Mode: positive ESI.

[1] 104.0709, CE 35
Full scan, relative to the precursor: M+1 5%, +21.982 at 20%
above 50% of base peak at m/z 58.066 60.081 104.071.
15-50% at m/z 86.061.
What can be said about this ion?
Composition C4H10NO2+; not identified further. Estimated probability 0.98. Observed at 74 s.
Candidates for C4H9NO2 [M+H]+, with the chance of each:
  2-(dimethylamino)-2-hydroxyacetaldehyde, CN(C)C(O)C=O 0.22
  1-amino-1-hydroxybutan-2-one, CCC(=O)C(N)O 0.11
  Dimethylglycine, CN(C)CC(=O)O 0.06
  N-Ethylglycine, CCNCC(=O)O 0.05
  something else 0.56
Annotated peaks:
  104.071 = precursor
  86.061 = C4H8NO+ (loss of H2O)
  60.081 = C3H10N+ (loss of CO2)
  58.066 = C3H8N+ (loss of CH2O2)

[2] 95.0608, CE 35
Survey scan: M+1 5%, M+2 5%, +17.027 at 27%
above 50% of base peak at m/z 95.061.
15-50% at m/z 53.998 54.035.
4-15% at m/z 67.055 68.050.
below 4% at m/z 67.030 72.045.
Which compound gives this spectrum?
Composition C5H7N2+; not identified further. Estimated probability 1.00. Observed at 170 s.
Annotated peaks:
  95.061 = precursor
  68.050 = C4H6N+ (loss of HCN)
  67.030 = C3H3N2+ (loss of C2H4)
  54.035 = C3H4N+ (loss of C2H3N)

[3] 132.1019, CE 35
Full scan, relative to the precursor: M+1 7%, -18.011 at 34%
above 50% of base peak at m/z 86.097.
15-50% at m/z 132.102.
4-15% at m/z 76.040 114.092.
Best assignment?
Composition C6H14NO2+; not identified further. Class: Carboxylic acids and derivatives. Estimated probability 1.00. Observed at 200 s.
Annotated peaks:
  132.102 = precursor
  114.092 = C6H12NO+ (loss of H2O)
  86.097 = C5H12N+ (loss of CH2O2)
  76.040 = C2H6NO2+ (loss of C4H8)

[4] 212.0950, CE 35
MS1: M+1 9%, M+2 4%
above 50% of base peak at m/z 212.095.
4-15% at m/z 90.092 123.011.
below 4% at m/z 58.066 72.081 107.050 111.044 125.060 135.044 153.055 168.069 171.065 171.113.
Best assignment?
Composition C7H18NO4S+; not identified further. Estimated probability 1.00. Observed at 144 s.
Candidates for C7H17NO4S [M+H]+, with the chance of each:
  C[N+](C)(CCO)CCCS(=O)(=O)[O-] 0.30
  something else 0.70
Annotated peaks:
  212.095 = precursor
  168.069 = C5H14NO3S+ (loss of C2H4O)
  125.060 = C7H9O2+ (loss of H9NO2S)
  123.011 = C3H7O3S+ (loss of C4H11NO)
  111.044 = C6H7O2+ (loss of CH11NO2S)
  107.050 = C7H7O+ (loss of H11NO3S)
  90.092 = C4H12NO+ (loss of C3H6O3S)
  72.081 = C4H10N+ (loss of C3H8O4S)
  58.066 = C3H8N+ (loss of C4H10O4S)

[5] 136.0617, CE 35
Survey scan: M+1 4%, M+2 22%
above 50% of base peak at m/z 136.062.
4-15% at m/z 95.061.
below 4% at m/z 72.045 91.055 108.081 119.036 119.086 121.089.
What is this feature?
Not annotated. Observed at 190 s.

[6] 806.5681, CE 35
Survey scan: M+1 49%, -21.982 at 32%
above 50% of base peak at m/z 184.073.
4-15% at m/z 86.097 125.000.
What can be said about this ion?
[M+H]+ of PC 38:6, C46H80NO8P (rule-based lipid annotation). Sum composition; the individual chains are not resolved. Observed at 164 s.
Annotated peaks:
  184.073 = C5H15NO4P+
  125.000 = C2H6O4P+
  86.097 = C5H12N+

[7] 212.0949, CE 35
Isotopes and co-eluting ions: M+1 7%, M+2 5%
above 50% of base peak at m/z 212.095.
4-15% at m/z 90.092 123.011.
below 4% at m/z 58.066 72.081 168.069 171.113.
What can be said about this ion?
Composition C7H18NO4S+; not identified further. Estimated probability 1.00. Observed at 87 s.
Candidates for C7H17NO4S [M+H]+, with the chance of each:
  C[N+](C)(CCO)CCCS(=O)(=O)[O-] 0.30
  something else 0.70
Annotated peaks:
  212.095 = precursor
  168.069 = C5H14NO3S+ (loss of C2H4O)
  123.011 = C3H7O3S+ (loss of C4H11NO)
  90.092 = C4H12NO+ (loss of C3H6O3S)
  72.081 = C4H10N+ (loss of C3H8O4S)
  58.066 = C3H8N+ (loss of C4H10O4S)

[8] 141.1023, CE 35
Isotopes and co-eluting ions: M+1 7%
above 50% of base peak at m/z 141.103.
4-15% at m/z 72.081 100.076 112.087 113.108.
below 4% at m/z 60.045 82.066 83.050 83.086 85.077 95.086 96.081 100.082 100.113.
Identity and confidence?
Composition C7H13N2O+; not identified further. Estimated probability 0.99. Observed at 93 s.
Annotated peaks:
  141.103 = precursor
  113.108 = C6H13N2+ (loss of CO)
  100.076 = C5H10NO+ (loss of C2H3N)
  96.081 = C6H10N+ (loss of CH3NO)
  85.077 = C4H9N2+ (loss of C3H4O)
  83.086 = C6H11+ (loss of CH2N2O)
  83.050 = C5H7O+ (loss of C2H6N2)
  82.066 = C5H8N+ (loss of C2H5NO)
  72.081 = C4H10N+ (loss of C3H3NO)
  60.045 = C2H6NO+ (loss of C5H7N)

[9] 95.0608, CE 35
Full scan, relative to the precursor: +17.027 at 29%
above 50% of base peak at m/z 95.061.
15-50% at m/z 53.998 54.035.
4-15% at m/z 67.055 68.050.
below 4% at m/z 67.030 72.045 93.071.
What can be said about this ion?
Composition C5H7N2+; not identified further. Estimated probability 1.00. Observed at 147 s.
Annotated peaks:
  95.061 = precursor
  68.050 = C4H6N+ (loss of HCN)
  67.030 = C3H3N2+ (loss of C2H4)
  54.035 = C3H4N+ (loss of C2H3N)

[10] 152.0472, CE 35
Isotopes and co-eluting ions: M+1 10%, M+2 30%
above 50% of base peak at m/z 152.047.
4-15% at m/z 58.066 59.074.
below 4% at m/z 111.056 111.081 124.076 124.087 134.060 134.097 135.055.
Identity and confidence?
Composition C6H11KNO+; not identified further. Another ion of the same compound would help confirm this. Estimated probability 0.95. Observed at 183 s.
Annotated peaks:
  152.047 = precursor
  58.066 = C3H8N+ (loss of C3H3KO)

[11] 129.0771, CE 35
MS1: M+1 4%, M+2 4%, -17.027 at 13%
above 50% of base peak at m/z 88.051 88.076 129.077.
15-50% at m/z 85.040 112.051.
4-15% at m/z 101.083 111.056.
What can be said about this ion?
Composition C4H9N4O+; not identified further. Estimated probability 0.96. Observed at 89 s.
Annotated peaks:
  129.077 = precursor
  112.051 = C4H6N3O+ (loss of NH3)
  85.040 = C3H5N2O+ (loss of CH4N2)

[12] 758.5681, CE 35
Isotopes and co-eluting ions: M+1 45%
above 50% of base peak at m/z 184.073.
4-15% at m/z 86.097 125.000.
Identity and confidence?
PC 34:2, C42H80NO8P, [M+H]+; phosphatidylcholine by its class-specific fragments. Observed at 164 s.
Annotated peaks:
  184.073 = C5H15NO4P+
  125.000 = C2H6O4P+
  86.097 = C5H12N+

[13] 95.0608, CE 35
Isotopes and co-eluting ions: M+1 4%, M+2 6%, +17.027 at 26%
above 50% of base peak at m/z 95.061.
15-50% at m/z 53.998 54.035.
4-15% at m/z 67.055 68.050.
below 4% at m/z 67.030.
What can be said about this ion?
Composition C5H7N2+; not identified further. Estimated probability 1.00. Observed at 192 s.
Annotated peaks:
  95.061 = precursor
  68.050 = C4H6N+ (loss of HCN)
  67.030 = C3H3N2+ (loss of C2H4)
  54.035 = C3H4N+ (loss of C2H3N)

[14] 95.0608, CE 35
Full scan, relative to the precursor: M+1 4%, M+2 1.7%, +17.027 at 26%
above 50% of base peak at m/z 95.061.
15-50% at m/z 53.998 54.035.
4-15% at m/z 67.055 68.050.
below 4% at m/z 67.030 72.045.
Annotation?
Composition C5H7N2+; not identified further. Estimated probability 1.00. Observed at 91 s.
Annotated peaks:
  95.061 = precursor
  68.050 = C4H6N+ (loss of HCN)
  67.030 = C3H3N2+ (loss of C2H4)
  54.035 = C3H4N+ (loss of C2H3N)

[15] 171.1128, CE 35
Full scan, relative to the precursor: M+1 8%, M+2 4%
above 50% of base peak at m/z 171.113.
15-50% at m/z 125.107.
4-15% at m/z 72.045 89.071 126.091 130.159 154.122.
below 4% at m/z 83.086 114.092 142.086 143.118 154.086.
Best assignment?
Composition C8H15N2O2+; not identified further. Estimated probability 0.99. Observed at 91 s.
Annotated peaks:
  171.113 = precursor
  154.086 = C8H12NO2+ (loss of NH3)
  143.118 = C7H15N2O+ (loss of CO)
  142.086 = C7H12NO2+ (loss of CH3N)
  126.091 = C7H12NO+ (loss of CH3NO)
  125.107 = C7H13N2+ (loss of CH2O2)
  114.092 = C6H12NO+ (loss of C2H3NO)
  89.071 = C3H9N2O+ (loss of C5H6O)
  83.086 = C6H11+ (loss of C2H4N2O2)
  72.045 = C3H6NO+ (loss of C5H9NO)

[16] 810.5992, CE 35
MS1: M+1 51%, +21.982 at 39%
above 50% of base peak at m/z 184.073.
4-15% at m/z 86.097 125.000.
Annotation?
Lipid: PC 38:4 (C46H84NO8P, [M+H]+). Observed at 188 s.
Annotated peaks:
  184.073 = C5H15NO4P+
  125.000 = C2H6O4P+
  86.097 = C5H12N+

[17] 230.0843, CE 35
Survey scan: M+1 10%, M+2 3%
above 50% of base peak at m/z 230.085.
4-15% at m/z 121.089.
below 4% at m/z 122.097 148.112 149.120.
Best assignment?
Composition C10H16NO3S+; not identified further. Estimated probability 0.93. Observed at 200 s.
Annotated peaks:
  230.085 = precursor
  148.112 = C10H14N+ (loss of H2O3S)
  122.097 = C8H12N+ (loss of C2H4O3S)

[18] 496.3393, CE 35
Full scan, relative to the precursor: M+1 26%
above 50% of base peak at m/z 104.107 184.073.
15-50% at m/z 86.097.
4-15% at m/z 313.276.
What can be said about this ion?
[M+H]+ of LPC 16:0, C24H50NO7P (rule-based lipid annotation). The spectrum gives chain length, not branching or attachment site. Observed at 158 s.
Annotated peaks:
  313.276 = C19H37O3+ (loss of C5H14NO4P)
  184.073 = C5H15NO4P+
  104.107 = C5H14NO+
  86.097 = C5H12N+

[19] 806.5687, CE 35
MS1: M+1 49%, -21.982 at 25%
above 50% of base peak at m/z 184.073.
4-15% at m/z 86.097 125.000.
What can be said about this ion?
Fragments are those of a phosphatidylcholine. Mass fits PC 38:6, C46H80NO8P, as [M+H]+. Sum composition; the individual chains are not resolved. Observed at 142 s.
Annotated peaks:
  184.073 = C5H15NO4P+
  125.000 = C2H6O4P+
  86.097 = C5H12N+

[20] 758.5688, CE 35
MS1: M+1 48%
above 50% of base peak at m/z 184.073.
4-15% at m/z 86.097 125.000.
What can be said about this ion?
phosphatidylcholine; PC 34:2; C42H80NO8P; [M+H]+. Sum composition; the individual chains are not resolved. Observed at 142 s.
Annotated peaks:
  184.073 = C5H15NO4P+
  125.000 = C2H6O4P+
  86.097 = C5H12N+

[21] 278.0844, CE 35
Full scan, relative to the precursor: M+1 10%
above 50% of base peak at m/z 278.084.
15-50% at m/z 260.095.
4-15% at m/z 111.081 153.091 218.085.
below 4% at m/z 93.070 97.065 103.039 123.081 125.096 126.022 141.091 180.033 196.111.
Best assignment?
Not annotated. Observed at 129 s.

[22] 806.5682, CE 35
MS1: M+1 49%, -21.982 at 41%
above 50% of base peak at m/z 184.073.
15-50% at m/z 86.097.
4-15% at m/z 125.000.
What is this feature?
[M+H]+ of PC 38:6, C46H80NO8P (rule-based lipid annotation). Sum composition; the individual chains are not resolved. Observed at 186 s.
Annotated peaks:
  184.073 = C5H15NO4P+
  125.000 = C2H6O4P+
  86.097 = C5H12N+

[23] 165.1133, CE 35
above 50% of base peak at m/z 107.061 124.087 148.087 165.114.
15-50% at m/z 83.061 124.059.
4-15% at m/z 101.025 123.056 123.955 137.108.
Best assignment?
Composition C8H13N4+; not identified further. Estimated probability 1.00. Observed at 83 s.
Annotated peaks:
  165.114 = precursor
  148.087 = C8H10N3+ (loss of NH3)
  124.087 = C6H10N3+ (loss of C2H3N)
  107.061 = C6H7N2+ (loss of C2H6N2)
  83.061 = C4H7N2+ (loss of C4H6N2)

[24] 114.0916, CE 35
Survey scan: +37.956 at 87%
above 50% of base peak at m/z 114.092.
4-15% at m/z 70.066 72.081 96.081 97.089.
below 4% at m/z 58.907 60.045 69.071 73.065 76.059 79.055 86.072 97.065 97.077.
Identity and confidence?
Composition C6H12NO+; not identified further. Estimated probability 0.99. Observed at 196 s.
Annotated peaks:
  114.092 = precursor
  97.065 = C6H9O+ (loss of NH3)
  96.081 = C6H10N+ (loss of H2O)
  79.055 = C6H7+ (loss of H2O + NH3)
  73.065 = C4H9O+ (loss of C2H3N)
  72.081 = C4H10N+ (loss of C2H2O)
  70.066 = C4H8N+ (loss of C2H4O)
  69.071 = C5H9+ (loss of CH3NO)
  60.045 = C2H6NO+ (loss of C4H6)

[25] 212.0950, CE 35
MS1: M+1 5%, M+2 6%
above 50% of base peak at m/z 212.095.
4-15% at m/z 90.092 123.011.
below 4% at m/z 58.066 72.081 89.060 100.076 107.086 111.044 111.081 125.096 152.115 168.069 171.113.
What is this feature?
Composition C7H18NO4S+; not identified further. Estimated probability 1.00. Observed at 122 s.
Candidates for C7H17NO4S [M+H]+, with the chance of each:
  C[N+](C)(CCO)CCCS(=O)(=O)[O-] 0.30
  something else 0.70
Annotated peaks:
  212.095 = precursor
  168.069 = C5H14NO3S+ (loss of C2H4O)
  123.011 = C3H7O3S+ (loss of C4H11NO)
  111.081 = C7H11O+ (loss of H7NO3S)
  111.044 = C6H7O2+ (loss of CH11NO2S)
  100.076 = C5H10NO+ (loss of C2H8O3S)
  90.092 = C4H12NO+ (loss of C3H6O3S)
  89.060 = C4H9O2+ (loss of C3H9NO2S)
  72.081 = C4H10N+ (loss of C3H8O4S)
  58.066 = C3H8N+ (loss of C4H10O4S)

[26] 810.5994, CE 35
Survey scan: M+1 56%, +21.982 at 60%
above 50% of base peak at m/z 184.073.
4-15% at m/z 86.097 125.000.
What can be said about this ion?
[M+H]+ of PC 38:4, C46H84NO8P (rule-based lipid annotation). Only the total of carbons and double bonds is known. Observed at 167 s.
Annotated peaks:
  184.073 = C5H15NO4P+
  125.000 = C2H6O4P+
  86.097 = C5H12N+

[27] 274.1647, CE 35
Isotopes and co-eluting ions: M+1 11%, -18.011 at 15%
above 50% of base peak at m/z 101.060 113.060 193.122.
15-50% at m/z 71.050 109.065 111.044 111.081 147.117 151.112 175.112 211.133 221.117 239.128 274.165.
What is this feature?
Likely formula C13H20O5 ([M+NH4]+, ion C13H24NO5+). Estimated probability 0.97. Observed at 171 s.
Candidates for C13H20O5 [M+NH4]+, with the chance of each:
  CC1CC(C)(C2OC(=O)C(C)C(O)C2C)OC1=O 0.20
  CC(=O)C1(C)CC2(O)CC(C)(C(C)=O)OC2(C)O1 0.08
  something else 0.72
Annotated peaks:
  274.165 = precursor
  239.128 = C13H19O4+ (loss of H2O + NH3)
  221.117 = C13H17O3+ (loss of 2 H2O + NH3)
  211.133 = C12H19O3+ (loss of CH5NO2)
  193.122 = C12H17O2+ (loss of CH7NO3)
  175.112 = C12H15O+ (loss of CH9NO4)
  151.112 = C10H15O+ (loss of C3H9NO4)
  147.117 = C11H15+ (loss of C2H9NO5)
  113.060 = C6H9O2+ (loss of C7H15NO3)
  111.081 = C7H11O+ (loss of C6H13NO4)
  111.044 = C6H7O2+ (loss of C7H17NO3)
  109.065 = C7H9O+ (loss of C6H15NO4)
  101.060 = C5H9O2+ (loss of C8H15NO3)
  71.050 = C4H7O+

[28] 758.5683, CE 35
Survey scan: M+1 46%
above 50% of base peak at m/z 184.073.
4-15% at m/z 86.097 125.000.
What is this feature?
PC 34:2, C42H80NO8P, [M+H]+; phosphatidylcholine by its class-specific fragments. Sum composition; the individual chains are not resolved. Observed at 185 s.
Annotated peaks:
  184.073 = C5H15NO4P+
  125.000 = C2H6O4P+
  86.097 = C5H12N+

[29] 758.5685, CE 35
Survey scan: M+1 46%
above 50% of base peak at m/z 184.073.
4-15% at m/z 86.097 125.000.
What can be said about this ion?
PC 34:2, C42H80NO8P, [M+H]+; phosphatidylcholine by its class-specific fragments. Sum composition; the individual chains are not resolved. Observed at 207 s.
Annotated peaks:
  184.073 = C5H15NO4P+
  125.000 = C2H6O4P+
  86.097 = C5H12N+

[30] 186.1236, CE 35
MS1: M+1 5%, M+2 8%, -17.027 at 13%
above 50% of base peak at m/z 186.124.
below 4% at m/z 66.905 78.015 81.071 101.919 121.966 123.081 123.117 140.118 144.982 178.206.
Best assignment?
No confident match or formula. Observed at 76 s.

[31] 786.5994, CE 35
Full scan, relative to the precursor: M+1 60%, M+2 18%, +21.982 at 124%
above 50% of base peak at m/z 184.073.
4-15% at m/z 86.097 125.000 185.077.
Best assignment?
Lipid: PC 36:2 (C44H84NO8P, [M+H]+). Sum composition; the individual chains are not resolved. Observed at 188 s.
Annotated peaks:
  184.073 = C5H15NO4P+
  125.000 = C2H6O4P+
  86.097 = C5H12N+

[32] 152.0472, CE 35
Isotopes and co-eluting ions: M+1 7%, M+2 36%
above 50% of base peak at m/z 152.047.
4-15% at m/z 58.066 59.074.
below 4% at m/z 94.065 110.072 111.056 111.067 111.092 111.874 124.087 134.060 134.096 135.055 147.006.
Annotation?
Composition C6H11KNO+; not identified further. Another ion of the same compound would help confirm this. Estimated probability 0.98. Observed at 72 s.
Annotated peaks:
  152.047 = precursor
  94.065 = C6H8N+ (loss of H3KO)
  58.066 = C3H8N+ (loss of C3H3KO)

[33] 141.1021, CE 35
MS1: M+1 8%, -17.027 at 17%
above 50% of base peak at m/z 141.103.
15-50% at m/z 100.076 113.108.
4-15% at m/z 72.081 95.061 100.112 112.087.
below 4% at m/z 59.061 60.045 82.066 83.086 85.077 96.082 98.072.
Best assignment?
Composition C7H13N2O+; not identified further. Estimated probability 0.99. Observed at 204 s.
Annotated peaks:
  141.103 = precursor
  113.108 = C6H13N2+ (loss of CO)
  100.076 = C5H10NO+ (loss of C2H3N)
  96.082 = C6H10N+ (loss of CH3NO)
  95.061 = C5H7N2+ (loss of C2H6O)
  85.077 = C4H9N2+ (loss of C3H4O)
  83.086 = C6H11+ (loss of CH2N2O)
  82.066 = C5H8N+ (loss of C2H5NO)
  72.081 = C4H10N+ (loss of C3H3NO)
  60.045 = C2H6NO+ (loss of C5H7N)
  59.061 = C2H7N2+ (loss of C5H6O)
